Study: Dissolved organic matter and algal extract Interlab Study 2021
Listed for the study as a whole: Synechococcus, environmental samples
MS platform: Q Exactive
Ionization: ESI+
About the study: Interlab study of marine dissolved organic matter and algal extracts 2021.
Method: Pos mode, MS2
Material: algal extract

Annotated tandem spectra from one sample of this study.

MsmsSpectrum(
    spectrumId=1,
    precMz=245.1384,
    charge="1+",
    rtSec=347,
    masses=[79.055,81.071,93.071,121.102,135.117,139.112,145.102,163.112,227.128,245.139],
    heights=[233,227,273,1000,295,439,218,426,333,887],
    assignment=["C6H7+","C6H9+","C7H9+","","","C9H15O+","C11H13+","C11H15O+","","C12H21O5+ (precursor)"]
)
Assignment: Likely formula C12H20O5 ([M+H]+, ion C12H21O5+).
Possible structures for C12H20O5 [M+H]+ (probability): Pandangolide 1a, CC1CCCCCC(O)C(=O)C(O)CC(=O)O1 5% | 6-[5-(carboxymethyl)oxolan-2-yl]hexanoic acid, O=C(O)CCCCCC1CCC(CC(=O)O)O1 5% | O=C(O)CCCCCCCC1OC(=O)CC1O 3% | none of these 87%

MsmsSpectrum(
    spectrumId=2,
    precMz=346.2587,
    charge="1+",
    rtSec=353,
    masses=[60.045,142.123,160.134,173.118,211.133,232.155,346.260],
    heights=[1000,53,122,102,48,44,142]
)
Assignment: Unassigned.

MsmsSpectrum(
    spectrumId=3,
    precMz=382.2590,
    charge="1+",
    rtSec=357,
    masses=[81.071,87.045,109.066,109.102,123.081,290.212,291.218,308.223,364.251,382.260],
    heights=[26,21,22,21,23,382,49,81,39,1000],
    assignment=["C6H9+","C4H7O2+","C7H9O+","C8H13+","","C18H28NO2+","","","C21H34NO4+","C21H36NO5+ (precursor)"]
)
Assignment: Likely formula C21H35NO5 ([M+H]+, ion C21H36NO5+).

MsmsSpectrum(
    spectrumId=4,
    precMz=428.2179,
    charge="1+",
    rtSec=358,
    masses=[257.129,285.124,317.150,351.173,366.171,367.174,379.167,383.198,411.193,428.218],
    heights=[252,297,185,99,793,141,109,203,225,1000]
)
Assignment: No confident match or formula.

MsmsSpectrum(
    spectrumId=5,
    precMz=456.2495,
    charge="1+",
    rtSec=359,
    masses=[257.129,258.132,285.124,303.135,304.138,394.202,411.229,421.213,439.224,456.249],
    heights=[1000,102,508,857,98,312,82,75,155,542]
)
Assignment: Not annotated.

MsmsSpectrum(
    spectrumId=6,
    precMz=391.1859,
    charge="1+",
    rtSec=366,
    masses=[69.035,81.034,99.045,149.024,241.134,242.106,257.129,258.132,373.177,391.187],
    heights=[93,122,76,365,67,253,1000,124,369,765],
    assignment=["C4H5O+","C5H5O+","C5H7O2+","C8H5O3+","","C14H14N2O2+•","C15H17N2O2+","","C20H25N2O5+","C20H27N2O6+ (precursor)"]
)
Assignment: Likely formula C20H26N2O6 ([M+H]+, ion C20H27N2O6+).

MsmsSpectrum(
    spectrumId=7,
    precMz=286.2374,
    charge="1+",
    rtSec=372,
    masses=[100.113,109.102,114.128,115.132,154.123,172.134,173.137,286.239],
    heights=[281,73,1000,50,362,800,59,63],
    assignment=["C6H14N+","C8H13+","C7H16N+","","C9H16NO+","C9H18NO2+","","C16H32NO3+ (precursor)"]
)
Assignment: Likely formula C16H31NO3 ([M+H]+, ion C16H32NO3+).

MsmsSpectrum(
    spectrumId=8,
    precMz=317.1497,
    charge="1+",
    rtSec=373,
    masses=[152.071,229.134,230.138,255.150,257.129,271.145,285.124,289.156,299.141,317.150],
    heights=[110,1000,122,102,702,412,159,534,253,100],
    assignment=["C8H10NO2+","C14H17N2O+","","C16H19N2O+","C15H17N2O2+","C16H19N2O2+","C16H17N2O3+","C16H21N2O3+","C17H19N2O3+","C17H21N2O4+ (precursor)"]
)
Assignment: Likely formula C17H20N2O4 ([M+H]+, ion C17H21N2O4+). Class: Tetrapyrroles and derivatives.
Possible structures for C17H20N2O4 [M+H]+ (probability): CCC1=C(C)C(=O)NC1=Cc1[nH]c(C=O)c(CCC(=O)O)c1C (in silico) 11% | CCC1=C(C)C(=Cc2[nH]c(C=O)c(CCC(=O)O)c2C)NC1=O (in silico) 5% | none of these 84%

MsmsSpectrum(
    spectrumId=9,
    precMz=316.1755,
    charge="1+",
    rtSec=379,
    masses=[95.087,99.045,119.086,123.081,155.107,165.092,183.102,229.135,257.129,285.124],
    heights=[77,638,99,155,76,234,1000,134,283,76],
    assignment=["C7H11+","C5H7O2+","C9H11+","","C9H15O2+","C10H13O2+","C10H15O3+","","",""]
)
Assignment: Likely formula C15H22O6 ([M+NH4]+, ion C15H26NO6+).

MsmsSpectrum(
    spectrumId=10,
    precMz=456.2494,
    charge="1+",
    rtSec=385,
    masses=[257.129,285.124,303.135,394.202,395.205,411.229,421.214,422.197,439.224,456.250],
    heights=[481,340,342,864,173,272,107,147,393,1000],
    assignment=["","C16H17N2O3+","","C24H28NO4+","","","C25H29N2O4+","","C25H31N2O5+","C25H34N3O5+ (precursor)"]
)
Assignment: Ion formula C25H34N3O5+; adduct and structure open.

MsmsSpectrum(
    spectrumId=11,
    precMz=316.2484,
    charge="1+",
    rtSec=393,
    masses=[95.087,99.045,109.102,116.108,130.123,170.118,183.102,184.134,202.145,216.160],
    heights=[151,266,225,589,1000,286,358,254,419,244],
    assignment=["C7H11+","C5H7O2+","C8H13+","","","C9H16NO2+","","C10H18NO2+","C10H20NO3+","C11H22NO3+"]
)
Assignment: Ion formula C17H34NO4+; adduct and structure open.

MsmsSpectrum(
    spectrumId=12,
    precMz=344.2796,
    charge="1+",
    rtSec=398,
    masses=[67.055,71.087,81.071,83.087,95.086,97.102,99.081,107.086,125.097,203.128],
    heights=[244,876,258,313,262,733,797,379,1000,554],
    assignment=["C5H7+","C5H11+","C6H9+","C6H11+","C7H11+","C7H13+","C6H11O+","C8H11+","","C10H19O4+"]
)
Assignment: Ion formula C19H38NO4+; adduct and structure open. Class: Fatty Acyls.

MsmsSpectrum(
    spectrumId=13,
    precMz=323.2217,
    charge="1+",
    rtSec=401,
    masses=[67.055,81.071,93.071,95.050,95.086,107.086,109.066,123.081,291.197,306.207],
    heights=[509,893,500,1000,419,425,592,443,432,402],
    assignment=["C5H7+","C6H9+","C7H9+","C6H7O+","C7H11+","C8H11+","C7H9O+","","C18H27O3+",""]
)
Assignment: Ion formula C19H31O4+; adduct and structure open.

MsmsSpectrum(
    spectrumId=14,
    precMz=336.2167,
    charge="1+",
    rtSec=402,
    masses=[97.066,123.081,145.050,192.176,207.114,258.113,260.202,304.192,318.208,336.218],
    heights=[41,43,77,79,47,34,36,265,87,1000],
    assignment=["C6H9O+","","C6H9O4+","C13H22N+","","","C17H26NO+","C18H26NO3+","C19H28NO3+","C19H30NO4+ (precursor)"]
)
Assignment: Ion formula C19H30NO4+; adduct and structure open.

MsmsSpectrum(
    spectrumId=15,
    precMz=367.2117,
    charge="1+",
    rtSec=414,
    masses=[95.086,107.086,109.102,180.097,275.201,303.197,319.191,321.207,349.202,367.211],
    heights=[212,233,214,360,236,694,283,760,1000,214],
    assignment=["C7H11+","C8H11+","C8H13+","","C18H27O2+","C19H27O3+","","C19H29O4+","C20H29O5+","C20H31O6+ (precursor)"]
)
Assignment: Ion formula C20H31O6+; adduct and structure open.

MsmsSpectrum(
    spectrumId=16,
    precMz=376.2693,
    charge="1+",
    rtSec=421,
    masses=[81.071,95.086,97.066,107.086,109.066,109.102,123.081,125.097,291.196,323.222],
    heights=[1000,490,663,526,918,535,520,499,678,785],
    assignment=["C6H9+","C7H11+","C6H9O+","C8H11+","C7H9O+","C8H13+","","","C18H27O3+",""]
)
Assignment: Likely formula C19H34O6 ([M+NH4]+, ion C19H38NO6+).

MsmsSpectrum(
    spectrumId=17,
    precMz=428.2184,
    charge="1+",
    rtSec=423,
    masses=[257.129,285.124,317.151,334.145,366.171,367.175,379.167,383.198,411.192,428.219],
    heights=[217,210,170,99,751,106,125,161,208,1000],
    assignment=["C15H17N2O2+","C16H17N2O3+","C17H21N2O4+","C21H20NO3+","C22H24NO4+","","C22H23N2O4+","C22H27N2O4+","","C23H30N3O5+ (precursor)"]
)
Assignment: Ion formula C23H30N3O5+; adduct and structure open.

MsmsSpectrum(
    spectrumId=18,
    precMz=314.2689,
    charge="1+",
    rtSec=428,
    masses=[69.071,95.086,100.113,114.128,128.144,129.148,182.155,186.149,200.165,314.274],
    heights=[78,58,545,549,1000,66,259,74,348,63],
    assignment=["C5H9+","C7H11+","C6H14N+","C7H16N+","C8H18N+","","C11H20NO+","C10H20NO2+","C11H22NO2+","C18H36NO3+ (precursor)"]
)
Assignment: Ion formula C18H36NO3+; adduct and structure open.

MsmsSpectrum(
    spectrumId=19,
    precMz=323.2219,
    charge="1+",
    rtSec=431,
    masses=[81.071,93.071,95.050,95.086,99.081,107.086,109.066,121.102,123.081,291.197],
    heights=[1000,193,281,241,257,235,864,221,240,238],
    assignment=["C6H9+","C7H9+","C6H7O+","C7H11+","C6H11O+","C8H11+","C7H9O+","","","C18H27O3+"]
)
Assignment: Ion formula C19H31O4+; adduct and structure open.

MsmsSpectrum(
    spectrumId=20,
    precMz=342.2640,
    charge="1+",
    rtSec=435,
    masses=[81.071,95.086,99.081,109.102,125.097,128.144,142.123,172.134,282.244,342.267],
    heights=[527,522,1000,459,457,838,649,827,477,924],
    assignment=["C6H9+","C7H11+","C6H11O+","C8H13+","","C8H18N+","C8H16NO+","C9H18NO2+","C17H32NO2+","C19H36NO4+ (precursor)"]
)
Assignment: Ion formula C19H36NO4+; adduct and structure open.

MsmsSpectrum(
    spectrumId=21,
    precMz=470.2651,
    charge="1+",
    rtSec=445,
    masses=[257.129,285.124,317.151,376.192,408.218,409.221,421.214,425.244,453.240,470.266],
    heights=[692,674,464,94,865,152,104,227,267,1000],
    assignment=["C15H17N2O2+","C16H17N2O3+","C17H21N2O4+","C24H26NO3+","C25H30NO4+","","C25H29N2O4+","","C26H33N2O5+","C26H36N3O5+ (precursor)"]
)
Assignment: Ion formula C26H36N3O5+; adduct and structure open.

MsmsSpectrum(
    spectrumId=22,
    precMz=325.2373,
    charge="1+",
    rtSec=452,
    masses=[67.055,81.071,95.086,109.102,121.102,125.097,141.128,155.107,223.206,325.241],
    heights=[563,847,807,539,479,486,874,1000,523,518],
    assignment=["C5H7+","C6H9+","C7H11+","C8H13+","","","C9H17O+","C9H15O2+","","C19H33O4+ (precursor)"]
)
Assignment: Ion formula C19H33O4+; adduct and structure open.

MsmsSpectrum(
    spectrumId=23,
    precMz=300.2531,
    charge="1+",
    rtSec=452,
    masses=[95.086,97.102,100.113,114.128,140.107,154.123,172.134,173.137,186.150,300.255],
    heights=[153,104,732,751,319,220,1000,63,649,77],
    assignment=["C7H11+","C7H13+","C6H14N+","C7H16N+","C8H14NO+","C9H16NO+","C9H18NO2+","","C10H20NO2+","C17H34NO3+ (precursor)"]
)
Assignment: Tentative composition C17H34NO3+.

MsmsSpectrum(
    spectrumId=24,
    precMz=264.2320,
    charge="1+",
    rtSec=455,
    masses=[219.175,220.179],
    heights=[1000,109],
    assignment=["C15H23O+",""]
)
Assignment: Ion formula C17H30NO+; adduct and structure open. Class: Benzene and substituted derivatives.

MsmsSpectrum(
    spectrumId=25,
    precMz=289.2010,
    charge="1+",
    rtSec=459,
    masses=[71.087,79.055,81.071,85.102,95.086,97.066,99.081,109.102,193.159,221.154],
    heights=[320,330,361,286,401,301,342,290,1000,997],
    assignment=["C5H11+","C6H7+","C6H9+","C6H13+","C7H11+","C6H9O+","C6H11O+","C8H13+","C13H21O+","C14H21O2+"]
)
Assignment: Likely formula C15H28O5 ([M+H]+, ion C15H29O5+).

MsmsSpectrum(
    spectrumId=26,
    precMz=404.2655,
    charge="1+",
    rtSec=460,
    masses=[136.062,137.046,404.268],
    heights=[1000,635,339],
    assignment=["C5H6N5+","C5H5N4O+","C21H34N5O3+ (precursor)"]
)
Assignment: Likely formula C21H33N5O3 ([M+H]+, ion C21H34N5O3+). Class: Imidazopyrimidines.
Possible structures for C21H33N5O3 [M+H]+ (probability): O=C(O)CCCCCCCCCCCCCCC(=O)Nc1ncnc2nc[nH]c12 (in silico) 20% | none of these 80%

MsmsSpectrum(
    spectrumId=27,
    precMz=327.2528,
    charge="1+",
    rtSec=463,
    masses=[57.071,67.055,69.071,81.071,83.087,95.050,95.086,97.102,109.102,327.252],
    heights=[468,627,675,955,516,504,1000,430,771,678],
    assignment=["C4H9+","C5H7+","C5H9+","C6H9+","C6H11+","C6H7O+","C7H11+","C7H13+","C8H13+","C19H35O4+ (precursor)"]
)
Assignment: Formula C19H34O4, ion [M+H]+. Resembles Avocadyne Acetate (C(O)(COC(C)=O)CC(O)CCCCCCCCCCCC#C) but not peak for peak; possibly an isomer. Could also be Nephromopsic acid. (Fatty Acyls)

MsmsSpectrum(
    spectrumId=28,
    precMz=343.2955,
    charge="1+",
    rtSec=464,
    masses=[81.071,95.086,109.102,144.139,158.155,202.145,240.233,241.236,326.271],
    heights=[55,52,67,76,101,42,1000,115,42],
    assignment=["C6H9+","C7H11+","C8H13+","C8H18NO+","C9H20NO+","C10H20NO3+","C15H30NO+","","C19H36NO3+"]
)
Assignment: Ion formula C19H39N2O3+; adduct and structure open.
Possible structures for C19H38N2O3 [M+H]+ (probability): Lauramidopropyl betaine, CCCCCCCCCCCC(=O)NCCC[N+](C)(C)CC(=O)[O-] 30% | none of these 70%

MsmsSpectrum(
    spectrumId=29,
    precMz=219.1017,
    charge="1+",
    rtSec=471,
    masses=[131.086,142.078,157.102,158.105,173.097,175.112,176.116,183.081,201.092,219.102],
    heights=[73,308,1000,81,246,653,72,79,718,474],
    assignment=["C10H11+","C11H10+•","C12H13+","","C12H13O+","C12H15O+","","C13H11O+","C13H13O2+","C13H15O3+ (precursor)"]
)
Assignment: Ion formula C13H15O3+; adduct and structure open.

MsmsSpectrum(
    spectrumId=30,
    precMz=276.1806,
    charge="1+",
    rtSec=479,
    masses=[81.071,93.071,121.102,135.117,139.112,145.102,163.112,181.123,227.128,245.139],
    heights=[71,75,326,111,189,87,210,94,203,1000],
    assignment=["C6H9+","C7H9+","","","C9H15O+","C11H13+","C11H15O+","C11H17O2+","","C12H21O5+"]
)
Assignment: Ion formula C13H26NO5+; adduct and structure open.

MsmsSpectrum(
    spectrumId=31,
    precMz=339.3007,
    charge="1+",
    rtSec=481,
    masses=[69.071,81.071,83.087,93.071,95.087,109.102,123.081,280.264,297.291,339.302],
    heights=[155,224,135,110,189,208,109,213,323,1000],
    assignment=["C5H9+","C6H9+","C6H11+","C7H9+","C7H11+","C8H13+","","C18H34NO+","C18H37N2O+","C20H39N2O2+ (precursor)"]
)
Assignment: Formula only (level 4): C20H35NO2, [M+NH4]+.

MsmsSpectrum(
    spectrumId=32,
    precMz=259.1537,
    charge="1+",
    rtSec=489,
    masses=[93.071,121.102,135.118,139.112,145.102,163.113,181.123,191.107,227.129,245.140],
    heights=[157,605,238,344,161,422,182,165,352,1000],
    assignment=["C7H9+","","","C9H15O+","C11H13+","C11H15O+","C11H17O2+","C12H15O2+","C12H19O4+","C12H21O5+"]
)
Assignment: Likely formula C13H22O5 ([M+H]+, ion C13H23O5+).

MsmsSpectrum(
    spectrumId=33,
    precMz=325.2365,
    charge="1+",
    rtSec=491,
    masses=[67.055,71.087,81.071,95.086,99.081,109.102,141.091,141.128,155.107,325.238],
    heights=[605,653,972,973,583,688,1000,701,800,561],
    assignment=["C5H7+","C5H11+","C6H9+","C7H11+","C6H11O+","C8H13+","C8H13O2+","C9H17O+","C9H15O2+","C19H33O4+ (precursor)"]
)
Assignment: Ion formula C19H33O4+; adduct and structure open.

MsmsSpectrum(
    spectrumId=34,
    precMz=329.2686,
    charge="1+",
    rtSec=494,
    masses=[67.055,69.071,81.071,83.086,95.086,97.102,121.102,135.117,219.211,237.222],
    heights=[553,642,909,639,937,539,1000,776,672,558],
    assignment=["C5H7+","C5H9+","C6H9+","C6H11+","C7H11+","C7H13+","","","C16H27+",""]
)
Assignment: [M+H]+ of MG 16:1, C19H36O4.

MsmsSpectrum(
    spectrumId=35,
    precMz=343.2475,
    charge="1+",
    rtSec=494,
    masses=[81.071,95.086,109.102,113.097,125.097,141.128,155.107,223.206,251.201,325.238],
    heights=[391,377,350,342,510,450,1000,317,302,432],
    assignment=["C6H9+","C7H11+","C8H13+","C7H13O+","","C9H17O+","C9H15O2+","","C16H27O2+","C19H33O4+"]
)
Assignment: Likely formula C19H34O5 ([M+H]+, ion C19H35O5+).

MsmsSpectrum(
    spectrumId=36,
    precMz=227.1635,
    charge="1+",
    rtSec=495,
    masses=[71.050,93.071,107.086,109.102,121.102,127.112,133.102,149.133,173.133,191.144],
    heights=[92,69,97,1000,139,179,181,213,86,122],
    assignment=["C4H7O+","C7H9+","C8H11+","C8H13+","","C8H15O+","","","","C13H19O+"]
)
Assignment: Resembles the [M+H]+ spectrum of 6-[(2Z)-pent-2-en-1-yl]oxan-2-one (CCC=CCC1CCCC(=O)O1, m/z 169.1223); the precursor differs by +C3H6O. That gives C13H22O3 ([M+H]+). The scaffold is a hypothesis.

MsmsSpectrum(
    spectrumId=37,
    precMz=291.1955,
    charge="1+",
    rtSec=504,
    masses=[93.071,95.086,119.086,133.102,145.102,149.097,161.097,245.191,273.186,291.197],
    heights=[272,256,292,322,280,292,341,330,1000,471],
    assignment=["C7H9+","C7H11+","C9H11+","","C11H13+","C10H13O+","C11H13O+","C17H25O+","C18H25O2+","C18H27O3+ (precursor)"]
)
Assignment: Ion formula C18H27O3+; adduct and structure open.

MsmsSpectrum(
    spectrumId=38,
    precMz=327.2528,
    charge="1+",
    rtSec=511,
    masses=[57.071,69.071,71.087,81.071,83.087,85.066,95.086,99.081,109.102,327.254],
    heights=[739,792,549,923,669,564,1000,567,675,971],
    assignment=["C4H9+","C5H9+","C5H11+","C6H9+","C6H11+","C5H9O+","C7H11+","C6H11O+","C8H13+","C19H35O4+ (precursor)"]
)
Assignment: Ion formula C19H35O4+; adduct and structure open.
